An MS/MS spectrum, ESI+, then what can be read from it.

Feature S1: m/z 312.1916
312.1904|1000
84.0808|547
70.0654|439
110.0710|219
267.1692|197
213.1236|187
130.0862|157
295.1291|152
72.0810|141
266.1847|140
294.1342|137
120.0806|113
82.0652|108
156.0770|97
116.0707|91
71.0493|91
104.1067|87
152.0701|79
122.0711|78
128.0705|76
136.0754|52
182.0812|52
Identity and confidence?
Likely formula C15H25N3O4 ([M+H]+, ion C15H26N3O4+). Retention time: 0.5 min.
Fragment ions: 70.0654 C4H8N+; 71.0493 C4H7O+; 72.0810 C4H10N+; 82.0652 C5H8N+; 84.0808 C5H10N+; 104.1067 C5H14NO+; 110.0710 C5H8N3+; 116.0707 C5H10NO2+; 120.0806 C8H10N+; 122.0711 C6H8N3+; 128.0705 C6H10NO2+; 130.0862 C6H12NO2+; 136.0754 C8H10NO+; 152.0701 C8H10NO2+; 156.0770 C6H10N3O2+; 182.0812 C9H12NO3+; 213.1236 C10H17N2O3+ (loss of C5H9NO); 267.1692 C14H23N2O3+ (loss of CH3NO); 312.1904 C15H26N3O4+ precursor

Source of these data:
Sample origin: Mus musculus
Mass spectrometer: Q Exactive
Material: stool
Method: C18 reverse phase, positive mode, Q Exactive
Treatment: BBS (control)
Time: post stress
Latitude and longitude as deposited: 42.06 N, 87.67 W
Extract: methanol-water (1:1)
Sleep: sleep deprivation
Strain: C57BL/6N
Dataset: ONR Primary - Stool
